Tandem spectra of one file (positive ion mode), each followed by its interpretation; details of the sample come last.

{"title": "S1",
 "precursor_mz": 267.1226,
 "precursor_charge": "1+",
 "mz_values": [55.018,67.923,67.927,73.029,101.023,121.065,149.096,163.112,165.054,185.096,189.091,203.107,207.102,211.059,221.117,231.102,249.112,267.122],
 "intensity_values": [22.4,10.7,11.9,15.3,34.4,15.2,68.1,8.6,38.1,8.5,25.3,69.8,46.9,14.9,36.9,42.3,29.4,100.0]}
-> Tentative composition C14H19O5+. Observed at 8.9 min. Collision energy 30.
Annotated peaks: m/z 55.018 C3H3O+ | m/z 73.029 C3H5O2+ | m/z 101.023 C4H5O3+ | m/z 121.065 C8H9O+ | m/z 149.096 C10H13O+ | m/z 163.112 C11H15O+ | m/z 165.054 C9H9O3+ | m/z 185.096 C13H13O+ | m/z 189.091 C12H13O2+ | m/z 203.107 C13H15O2+ | m/z 207.102 C12H15O3+ | m/z 211.059 C10H11O5+ | m/z 221.117 C13H17O3+ | m/z 231.102 C14H15O3+ | m/z 249.112 C14H17O4+ | m/z 267.122 precursor

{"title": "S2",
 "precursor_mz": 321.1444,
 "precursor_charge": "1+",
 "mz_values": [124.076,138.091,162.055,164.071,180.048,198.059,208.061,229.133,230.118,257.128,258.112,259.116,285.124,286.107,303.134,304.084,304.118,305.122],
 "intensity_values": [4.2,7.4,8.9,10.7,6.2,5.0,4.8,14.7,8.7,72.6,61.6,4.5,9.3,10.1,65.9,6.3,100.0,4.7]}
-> The ion is C16H21N2O5+. Observed at 8.2 min. Collision energy 30.
Annotated peaks: m/z 124.076 C7H10NO+ | m/z 138.091 C8H12NO+ | m/z 162.055 C9H8NO2+ | m/z 164.071 C9H10NO2+ | m/z 208.061 C10H10NO4+ | m/z 229.133 C14H17N2O+ | m/z 230.118 C14H16NO2+ | m/z 257.128 C15H17N2O2+ | m/z 258.112 C15H16NO3+ | m/z 285.124 C16H17N2O3+ | m/z 286.107 C16H16NO4+ | m/z 303.134 C16H19N2O4+ | m/z 304.118 C16H18NO5+

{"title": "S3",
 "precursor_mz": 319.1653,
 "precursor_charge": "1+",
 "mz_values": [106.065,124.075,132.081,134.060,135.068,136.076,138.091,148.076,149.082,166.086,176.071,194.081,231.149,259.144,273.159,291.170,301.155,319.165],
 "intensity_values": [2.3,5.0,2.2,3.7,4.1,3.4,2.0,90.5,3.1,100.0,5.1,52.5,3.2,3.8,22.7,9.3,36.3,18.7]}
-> Likely formula C17H22N2O4 ([M+H]+, ion C17H23N2O4+). Observed at 8.7 min. Collision energy 30.
Annotated peaks: m/z 124.075 C7H10NO+ | m/z 148.076 C9H10NO+ | m/z 166.086 C9H12NO2+ | m/z 176.071 C10H10NO2+ | m/z 194.081 C10H12NO3+ | m/z 273.159 C16H21N2O2+ | m/z 291.170 C16H23N2O3+ | m/z 301.155 C17H21N2O3+ | m/z 319.165 precursor

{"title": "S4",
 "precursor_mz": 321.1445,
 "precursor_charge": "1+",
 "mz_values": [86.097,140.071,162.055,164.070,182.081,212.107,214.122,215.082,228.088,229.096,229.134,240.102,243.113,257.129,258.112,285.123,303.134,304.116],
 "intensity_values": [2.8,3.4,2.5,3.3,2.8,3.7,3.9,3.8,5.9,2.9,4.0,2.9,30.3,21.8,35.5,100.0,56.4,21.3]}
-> Likely formula C16H20N2O5 ([M+H]+, ion C16H21N2O5+). Observed at 7.8 min. Collision energy 30.
Annotated peaks: m/z 243.113 C14H15N2O2+ | m/z 257.129 C15H17N2O2+ | m/z 258.112 C15H16NO3+ | m/z 285.123 C16H17N2O3+ | m/z 303.134 C16H19N2O4+

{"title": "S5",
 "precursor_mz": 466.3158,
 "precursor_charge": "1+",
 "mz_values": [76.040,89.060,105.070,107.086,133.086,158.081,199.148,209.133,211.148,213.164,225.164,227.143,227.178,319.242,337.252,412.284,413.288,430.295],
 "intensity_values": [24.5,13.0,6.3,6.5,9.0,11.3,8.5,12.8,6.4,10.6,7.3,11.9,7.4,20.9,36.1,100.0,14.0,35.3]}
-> glycocholic acid, C26H43NO6, [M+H]+, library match (level 2). SMILES CC(CCC(=O)NCC(=O)O)C1CCC2C3C(O)CC4CC(O)CCC4(C)C3CC(O)C12C A positional isomer or stereoisomer could give the same spectrum. Observed at 9.8 min. Collision energy 30.
Annotated peaks: m/z 76.040 C2H6NO2+ | m/z 105.070 C8H9+ | m/z 107.086 C8H11+ | m/z 158.081 C7H12NO3+ from *C(C)CCC(=O)NCC(=O)O | m/z 199.148 C15H19+ | m/z 209.133 C16H17+ | m/z 211.148 C16H19+ | m/z 213.164 C16H21+ | m/z 225.164 C17H21+ | m/z 227.143 C16H19O+ | m/z 319.242 C24H31+ | m/z 337.252 C24H33O+ | m/z 412.284 C26H38NO3+ | m/z 430.295 C26H40NO4+

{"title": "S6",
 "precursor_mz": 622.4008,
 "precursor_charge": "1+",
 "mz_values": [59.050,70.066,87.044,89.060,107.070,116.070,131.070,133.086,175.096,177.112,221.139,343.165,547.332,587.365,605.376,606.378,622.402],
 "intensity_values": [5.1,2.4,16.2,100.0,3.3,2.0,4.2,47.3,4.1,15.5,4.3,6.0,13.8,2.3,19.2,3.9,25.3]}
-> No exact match. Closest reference: dodecaethylene glycol, OCCOCCOCCOCCOCCOCCOCCOCCOCCOCCOCCOCCO ([M+NH4]+ 564.3590), shifted by +58.0419 (+C3H6O). 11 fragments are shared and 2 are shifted. Ion C27H60NO14+, neutral C27H56O14. The link is tentative. Observed at 7.7 min. Collision energy 30.
Annotated peaks: m/z 87.044 C4H7O2+ | m/z 89.060 C4H9O2+ | m/z 131.070 C6H11O3+ | m/z 175.096 C8H15O4+ | m/z 177.112 C8H17O4+ | m/z 221.139 C10H21O5+ | m/z 547.332 C24H51O13+ | m/z 605.376 C27H57O14+ | m/z 622.402 precursor

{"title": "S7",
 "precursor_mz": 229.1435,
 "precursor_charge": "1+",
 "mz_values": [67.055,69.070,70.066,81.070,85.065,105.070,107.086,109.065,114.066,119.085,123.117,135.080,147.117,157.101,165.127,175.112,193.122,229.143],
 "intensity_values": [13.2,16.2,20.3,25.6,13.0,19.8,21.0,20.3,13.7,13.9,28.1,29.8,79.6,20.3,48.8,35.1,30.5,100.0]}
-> Best formula C12H20O4 as [M+H]+; not identified further. Observed at 8.3 min. Collision energy 30.
Annotated peaks: m/z 67.055 C5H7+ | m/z 69.070 C5H9+ | m/z 81.070 C6H9+ | m/z 85.065 C5H9O+ | m/z 105.070 C8H9+ | m/z 107.086 C8H11+ | m/z 109.065 C7H9O+ | m/z 119.085 C9H11+ | m/z 123.117 C9H15+ | m/z 135.080 C9H11O+ | m/z 147.117 C11H15+ | m/z 157.101 C12H13+ | m/z 165.127 C11H17O+ | m/z 175.112 C12H15O+ | m/z 193.122 C12H17O2+ | m/z 229.143 precursor

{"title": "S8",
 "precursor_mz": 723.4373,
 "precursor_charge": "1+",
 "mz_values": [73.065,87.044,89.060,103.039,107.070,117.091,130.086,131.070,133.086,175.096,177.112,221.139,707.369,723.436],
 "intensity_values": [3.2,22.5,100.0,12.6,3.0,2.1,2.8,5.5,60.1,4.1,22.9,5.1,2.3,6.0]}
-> Best structure, with high confidence: HO-PEG16-OH, OCCOCCOCCOCCOCCOCCOCCOCCOCCOCCOCCOCCOCCOCCOCCOCCO (C32H66O17, [M+H]+). Observed at 7.8 min. Collision energy 30.
Annotated peaks: m/z 87.044 C4H7O2+ | m/z 89.060 C4H9O2+ from *CCOCCO | m/z 103.039 C4H7O3+ | m/z 131.070 C6H11O3+ | m/z 175.096 C8H15O4+ | m/z 177.112 C8H17O4+ from *CCOCCOCCOCCO | m/z 221.139 C10H21O5+ from *CCOCCOCCOCCOCCO | m/z 723.436 precursor
Ranked candidates for C32H66O17 [M+H]+: HO-PEG16-OH, OCCOCCOCCOCCOCCOCCOCCOCCOCCOCCOCCOCCOCCOCCOCCOCCO, p=0.94 | not listed, p=0.06

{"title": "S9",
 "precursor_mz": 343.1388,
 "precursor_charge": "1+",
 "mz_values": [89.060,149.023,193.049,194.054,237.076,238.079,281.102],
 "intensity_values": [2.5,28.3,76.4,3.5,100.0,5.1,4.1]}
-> Likely formula C16H22O8 ([M+H]+, ion C16H23O8+). Observed at 8.0 min. Collision energy 30.
Annotated peaks: m/z 149.023 C8H5O3+ | m/z 193.049 C10H9O4+ | m/z 237.076 C12H13O5+ | m/z 281.102 C14H17O6+
Ranked candidates for C16H22O8 [M+H]+: bis[2-(2-hydroxyethoxy)ethyl] benzene-1,4-dicarboxylate, O=C(OCCOCCO)c1ccc(C(=O)OCCOCCO)cc1, p=0.43 | O=C(OCCO)c1ccc(C(=O)OCCOCCOCCO)cc1, p=0.05 | bis[2-(2-hydroxyethoxy)ethyl] benzene-1,3-dicarboxylate, O=C(OCCOCCO)c1cccc(C(=O)OCCOCCO)c1, p=0.04 | bis[1-(1-hydroxyethoxy)ethyl] benzene-1,4-dicarboxylate, CC(O)OC(C)OC(=O)c1ccc(C(=O)OC(C)OC(C)O)cc1, p=0.04 | not listed, p=0.44

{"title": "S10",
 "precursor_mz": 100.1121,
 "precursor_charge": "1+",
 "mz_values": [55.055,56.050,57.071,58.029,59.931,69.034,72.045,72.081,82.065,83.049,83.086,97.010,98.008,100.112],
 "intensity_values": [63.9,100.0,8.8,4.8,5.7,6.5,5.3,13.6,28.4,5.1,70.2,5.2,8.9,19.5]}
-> Likely formula C6H13N ([M+H]+, ion C6H14N+). Observed at 7.7 min. Collision energy 30.
Annotated peaks: m/z 55.055 C4H7+ | m/z 56.050 C3H6N+ | m/z 57.071 C4H9+ | m/z 72.081 C4H10N+ | m/z 83.086 C6H11+ | m/z 100.112 precursor
Ranked candidates for C6H13N [M+H]+: Cyclohexylamine, NC1CCCCC1, p=0.44 | not listed, p=0.56

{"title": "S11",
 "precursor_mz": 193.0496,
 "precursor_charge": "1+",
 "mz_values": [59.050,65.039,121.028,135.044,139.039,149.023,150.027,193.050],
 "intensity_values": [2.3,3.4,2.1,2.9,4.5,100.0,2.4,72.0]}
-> The ion is C10H9O4+. Observed at 7.7 min. Collision energy 30.
Annotated peaks: m/z 139.039 C7H7O3+ | m/z 149.023 C8H5O3+ | m/z 193.050 precursor

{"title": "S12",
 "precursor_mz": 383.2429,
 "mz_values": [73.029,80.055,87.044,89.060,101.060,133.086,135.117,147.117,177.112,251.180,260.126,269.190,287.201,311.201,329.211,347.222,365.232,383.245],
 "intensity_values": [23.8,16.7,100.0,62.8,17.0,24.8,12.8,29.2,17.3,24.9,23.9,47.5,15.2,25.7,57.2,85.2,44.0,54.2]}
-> Not annotated. Observed at 7.7 min. Collision energy 30.

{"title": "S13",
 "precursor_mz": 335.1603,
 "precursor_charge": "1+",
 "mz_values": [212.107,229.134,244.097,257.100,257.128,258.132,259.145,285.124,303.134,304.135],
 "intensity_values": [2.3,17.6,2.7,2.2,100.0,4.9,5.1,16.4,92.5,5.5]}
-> Likely formula C17H22N2O5 ([M+H]+, ion C17H23N2O5+). Observed at 8.8 min. Collision energy 30.
Annotated peaks: m/z 229.134 C14H17N2O+ | m/z 257.128 C15H17N2O2+ | m/z 259.145 C15H19N2O2+ | m/z 285.124 C16H17N2O3+ | m/z 303.134 C16H19N2O4+

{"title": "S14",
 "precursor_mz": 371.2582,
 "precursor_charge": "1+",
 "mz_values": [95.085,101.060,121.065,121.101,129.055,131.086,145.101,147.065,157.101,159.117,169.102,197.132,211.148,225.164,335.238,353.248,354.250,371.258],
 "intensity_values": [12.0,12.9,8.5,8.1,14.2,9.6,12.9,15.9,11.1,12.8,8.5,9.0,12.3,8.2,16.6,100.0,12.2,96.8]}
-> The ion is C24H35O3+. Observed at 9.9 min. Collision energy 30.
Annotated peaks: m/z 95.085 C7H11+ | m/z 101.060 C5H9O2+ | m/z 121.065 C8H9O+ | m/z 121.101 C9H13+ | m/z 129.055 C6H9O3+ | m/z 131.086 C10H11+ | m/z 145.101 C11H13+ | m/z 157.101 C12H13+ | m/z 159.117 C12H15+ | m/z 169.102 C13H13+ | m/z 197.132 C15H17+ | m/z 211.148 C16H19+ | m/z 225.164 C17H21+ | m/z 335.238 C24H31O+ | m/z 353.248 C24H33O2+ | m/z 371.258 precursor

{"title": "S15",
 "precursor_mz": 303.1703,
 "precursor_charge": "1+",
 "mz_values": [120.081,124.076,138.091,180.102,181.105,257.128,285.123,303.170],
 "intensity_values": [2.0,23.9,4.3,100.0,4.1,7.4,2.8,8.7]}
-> Tentative composition C17H23N2O3+. Observed at 8.9 min. Collision energy 30.
Annotated peaks: m/z 124.076 C7H10NO+ | m/z 138.091 C8H12NO+ | m/z 180.102 C10H14NO2+ | m/z 257.128 C15H17N2O2+ | m/z 303.170 precursor

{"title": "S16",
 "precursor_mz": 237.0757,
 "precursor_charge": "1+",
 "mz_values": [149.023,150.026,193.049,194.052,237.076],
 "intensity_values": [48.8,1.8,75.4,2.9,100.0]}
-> The ion is C12H13O5+. Observed at 8.0 min. Collision energy 30.
Annotated peaks: m/z 149.023 C8H5O3+ | m/z 193.049 C10H9O4+ | m/z 237.076 precursor

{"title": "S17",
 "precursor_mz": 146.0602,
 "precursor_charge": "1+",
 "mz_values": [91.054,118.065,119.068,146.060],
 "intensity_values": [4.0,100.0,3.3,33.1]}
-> The ion is C9H8NO+. Observed at 7.9 min. Collision energy 30.
Annotated peaks: m/z 91.054 C7H7+ | m/z 118.065 C8H8N+ | m/z 146.060 precursor

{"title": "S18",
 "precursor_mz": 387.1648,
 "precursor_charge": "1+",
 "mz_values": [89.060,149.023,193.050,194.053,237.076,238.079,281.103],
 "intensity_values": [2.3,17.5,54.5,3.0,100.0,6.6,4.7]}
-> Likely formula C18H26O9 ([M+H]+, ion C18H27O9+). Observed at 8.3 min. Collision energy 30.
Annotated peaks: m/z 149.023 C8H5O3+ | m/z 193.050 C10H9O4+ | m/z 237.076 C12H13O5+ | m/z 281.103 C14H17O6+
Ranked candidates for C18H26O9 [M+H]+: O=C(OCCOCCO)c1ccccc1C(=O)OCCOCCOCCO, p=0.33 | O=C(OCCOCCO)c1ccc(C(=O)OCCOCCOCCO)cc1 (in silico), p=0.09 | not listed, p=0.58

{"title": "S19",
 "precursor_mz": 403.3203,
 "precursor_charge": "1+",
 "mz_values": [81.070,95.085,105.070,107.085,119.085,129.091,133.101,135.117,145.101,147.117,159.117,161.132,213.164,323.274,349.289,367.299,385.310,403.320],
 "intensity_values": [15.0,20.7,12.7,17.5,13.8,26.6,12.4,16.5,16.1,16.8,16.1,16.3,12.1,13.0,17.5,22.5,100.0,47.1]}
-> The ion is C26H43O3+. Observed at 10.8 min. Collision energy 30.
Annotated peaks: m/z 81.070 C6H9+ | m/z 95.085 C7H11+ | m/z 105.070 C8H9+ | m/z 107.085 C8H11+ | m/z 119.085 C9H11+ | m/z 129.091 C7H13O2+ | m/z 135.117 C10H15+ | m/z 145.101 C11H13+ | m/z 147.117 C11H15+ | m/z 159.117 C12H15+ | m/z 161.132 C12H17+ | m/z 213.164 C16H21+ | m/z 323.274 C24H35+ | m/z 349.289 C26H37+ | m/z 367.299 C26H39O+ | m/z 385.310 C26H41O2+ | m/z 403.320 precursor

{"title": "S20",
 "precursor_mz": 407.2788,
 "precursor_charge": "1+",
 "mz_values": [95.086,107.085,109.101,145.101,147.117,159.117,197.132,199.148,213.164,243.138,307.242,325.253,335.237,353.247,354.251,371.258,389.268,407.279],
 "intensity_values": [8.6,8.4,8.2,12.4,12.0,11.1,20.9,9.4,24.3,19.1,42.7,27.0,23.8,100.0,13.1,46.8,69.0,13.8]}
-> [M+H]+ of 3-alpha-7-beta-12-keto (C24H38O5); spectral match. CC(CCC(=O)O)C1CCC2C3C(O)CC4CC(O)CCC4(C)C3CC(=O)C12C. Observed at 10.6 min. Collision energy 30.
Annotated peaks: m/z 95.086 C7H11+ | m/z 107.085 C8H11+ | m/z 109.101 C8H13+ | m/z 145.101 C11H13+ | m/z 147.117 C11H15+ | m/z 159.117 C12H15+ | m/z 197.132 C15H17+ | m/z 199.148 C15H19+ | m/z 213.164 C16H21+ | m/z 307.242 C23H31+ | m/z 325.253 C23H33O+ | m/z 335.237 C24H31O+ | m/z 353.247 C24H33O2+ | m/z 371.258 C24H35O3+ | m/z 389.268 C24H37O4+ | m/z 407.279 precursor

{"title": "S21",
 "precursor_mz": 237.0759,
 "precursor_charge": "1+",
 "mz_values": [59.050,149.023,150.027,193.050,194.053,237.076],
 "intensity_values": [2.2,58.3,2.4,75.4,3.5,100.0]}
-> The ion is C12H13O5+. Observed at 7.7 min. Collision energy 30.
Annotated peaks: m/z 149.023 C8H5O3+ | m/z 193.050 C10H9O4+ | m/z 237.076 precursor

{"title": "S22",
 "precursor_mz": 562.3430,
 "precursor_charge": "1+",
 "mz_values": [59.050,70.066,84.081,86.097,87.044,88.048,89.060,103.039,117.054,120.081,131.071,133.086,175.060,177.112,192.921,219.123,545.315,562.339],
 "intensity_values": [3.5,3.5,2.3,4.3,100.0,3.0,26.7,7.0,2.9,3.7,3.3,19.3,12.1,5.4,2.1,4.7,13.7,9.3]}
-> Likely formula C24H48O13 ([M+NH4]+, ion C24H52NO13+). Observed at 8.1 min. Collision energy 30.
Annotated peaks: m/z 87.044 C4H7O2+ | m/z 89.060 C4H9O2+ | m/z 103.039 C4H7O3+ | m/z 175.060 C7H11O5+ | m/z 177.112 C8H17O4+ | m/z 219.123 C10H19O5+ | m/z 545.315 C24H49O13+ | m/z 562.339 precursor
Ranked candidates for C24H48O13 [M+NH4]+: CC(=O)OCCOCCOCCOCCOCCOCCOCCOCCOCCOCCOCCO (in silico), p=0.22 | not listed, p=0.78

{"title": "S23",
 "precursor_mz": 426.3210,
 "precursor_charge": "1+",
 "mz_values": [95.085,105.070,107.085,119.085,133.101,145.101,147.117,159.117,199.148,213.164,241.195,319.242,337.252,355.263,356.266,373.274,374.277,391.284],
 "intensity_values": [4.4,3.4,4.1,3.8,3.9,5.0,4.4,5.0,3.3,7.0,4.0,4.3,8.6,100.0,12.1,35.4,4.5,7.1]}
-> C24H40O5, seen as [M+NH4]+. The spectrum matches cholic acid, CC(CCC(=O)O)C1CCC2C3C(O)CC4CC(O)CCC4(C)C3CC(O)C12C (MSI level 2). Observed at 11.1 min. Collision energy 30.
Annotated peaks: m/z 95.085 C7H11+ | m/z 105.070 C8H9+ | m/z 107.085 C8H11+ | m/z 119.085 C9H11+ | m/z 145.101 C11H13+ | m/z 147.117 C11H15+ | m/z 159.117 C12H15+ | m/z 199.148 C15H19+ | m/z 213.164 C16H21+ | m/z 337.252 C24H33O+ | m/z 355.263 C24H35O2+ | m/z 373.274 C24H37O3+

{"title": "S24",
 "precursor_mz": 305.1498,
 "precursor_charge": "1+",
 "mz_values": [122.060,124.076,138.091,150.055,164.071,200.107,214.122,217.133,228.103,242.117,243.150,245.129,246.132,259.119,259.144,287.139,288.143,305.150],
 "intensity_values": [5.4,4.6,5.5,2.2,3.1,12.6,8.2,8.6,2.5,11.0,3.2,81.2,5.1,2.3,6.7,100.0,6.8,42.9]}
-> Likely formula C16H20N2O4 ([M+H]+, ion C16H21N2O4+). Class: Pyrrolines. Observed at 8.2 min. Collision energy 30.
Annotated peaks: m/z 122.060 C7H8NO+ | m/z 124.076 C7H10NO+ | m/z 138.091 C8H12NO+ | m/z 200.107 C13H14NO+ | m/z 214.122 C14H16NO+ | m/z 217.133 C13H17N2O+ | m/z 242.117 C15H16NO2+ | m/z 245.129 C14H17N2O2+ | m/z 259.144 C15H19N2O2+ | m/z 287.139 C16H19N2O3+ | m/z 305.150 precursor
Ranked candidates for C16H20N2O4 [M+H]+: CCC1=C(C=C2NC(=O)C(CCC(=O)O)=C2C)NC(=O)C1C, p=0.15 | CCC1C(=O)NC(C=C2NC(=O)C(CCC(=O)O)=C2C)=C1C, p=0.14 | not listed, p=0.71

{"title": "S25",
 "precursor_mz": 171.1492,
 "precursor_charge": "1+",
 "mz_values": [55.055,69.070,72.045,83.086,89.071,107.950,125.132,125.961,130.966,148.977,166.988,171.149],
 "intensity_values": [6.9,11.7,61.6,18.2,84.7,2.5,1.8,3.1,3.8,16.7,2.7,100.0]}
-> Likely formula C9H18N2O ([M+H]+, ion C9H19N2O+). Observed at 7.7 min. Collision energy 30.
Annotated peaks: m/z 55.055 C4H7+ | m/z 69.070 C5H9+ | m/z 72.045 C3H6NO+ | m/z 83.086 C6H11+ | m/z 89.071 C3H9N2O+ | m/z 171.149 precursor
Ranked candidates for C9H18N2O [M+H]+: 3-Cyclohexyl-1,1-dimethylurea, CN(C)C(=O)NC1CCCCC1, p=0.28 | not listed, p=0.72

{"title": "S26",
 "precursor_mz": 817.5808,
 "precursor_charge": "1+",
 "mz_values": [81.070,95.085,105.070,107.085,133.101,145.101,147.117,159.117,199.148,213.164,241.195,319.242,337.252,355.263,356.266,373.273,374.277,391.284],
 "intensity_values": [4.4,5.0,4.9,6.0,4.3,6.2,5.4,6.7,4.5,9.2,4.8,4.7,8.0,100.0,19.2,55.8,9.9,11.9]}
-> The ion is C48H81O10+. Observed at 11.1 min. Collision energy 30.
Annotated peaks: m/z 81.070 C6H9+ | m/z 95.085 C7H11+ | m/z 105.070 C8H9+ | m/z 107.085 C8H11+ | m/z 145.101 C11H13+ | m/z 147.117 C11H15+ | m/z 159.117 C12H15+ | m/z 199.148 C15H19+ | m/z 213.164 C16H21+ | m/z 241.195 C18H25+ | m/z 319.242 C24H31+ | m/z 337.252 C24H33O+ | m/z 355.263 C24H35O2+ | m/z 373.273 C24H37O3+ | m/z 391.284 C24H39O4+
Ranked candidates for C24H40O5 [2M+H]+: cholic acid, CC(CCC(=O)O)C1CCC2C3C(O)CC4CC(O)CCC4(C)C3CC(O)C12C, p=0.30 | not listed, p=0.70

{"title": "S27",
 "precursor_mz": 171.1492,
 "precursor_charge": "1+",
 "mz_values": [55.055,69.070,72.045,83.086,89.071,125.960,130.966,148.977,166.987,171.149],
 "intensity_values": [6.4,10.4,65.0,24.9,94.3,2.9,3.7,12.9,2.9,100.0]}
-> Likely formula C9H18N2O ([M+H]+, ion C9H19N2O+). Observed at 9.9 min. Collision energy 30.
Annotated peaks: m/z 55.055 C4H7+ | m/z 69.070 C5H9+ | m/z 72.045 C3H6NO+ | m/z 83.086 C6H11+ | m/z 89.071 C3H9N2O+ | m/z 171.149 precursor
Ranked candidates for C9H18N2O [M+H]+: 3-Cyclohexyl-1,1-dimethylurea, CN(C)C(=O)NC1CCCCC1, p=0.28 | not listed, p=0.72

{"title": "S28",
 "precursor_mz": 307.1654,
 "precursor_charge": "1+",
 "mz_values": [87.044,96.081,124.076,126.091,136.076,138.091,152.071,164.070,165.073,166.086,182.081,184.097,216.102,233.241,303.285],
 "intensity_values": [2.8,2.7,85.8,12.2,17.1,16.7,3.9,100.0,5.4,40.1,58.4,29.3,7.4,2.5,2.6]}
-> Formula C16H22N2O4 ([M+H]+), rings plus double bonds: 7. No structure assigned. Observed at 7.9 min. Collision energy 30.
Annotated peaks: m/z 124.076 C7H10NO+ | m/z 126.091 C7H12NO+ | m/z 136.076 C8H10NO+ | m/z 138.091 C8H12NO+ | m/z 164.070 C9H10NO2+ | m/z 166.086 C9H12NO2+ | m/z 182.081 C9H12NO3+ | m/z 184.097 C9H14NO3+ | m/z 216.102 C13H14NO2+

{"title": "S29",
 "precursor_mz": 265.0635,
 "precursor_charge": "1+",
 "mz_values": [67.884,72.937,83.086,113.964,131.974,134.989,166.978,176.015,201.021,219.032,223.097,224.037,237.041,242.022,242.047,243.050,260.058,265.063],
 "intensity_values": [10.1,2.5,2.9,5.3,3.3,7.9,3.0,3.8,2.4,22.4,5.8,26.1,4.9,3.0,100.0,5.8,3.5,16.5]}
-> Not annotated. Observed at 9.7 min. Collision energy 30.

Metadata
MS platform: Thermo Scientific Q Exactive Plus
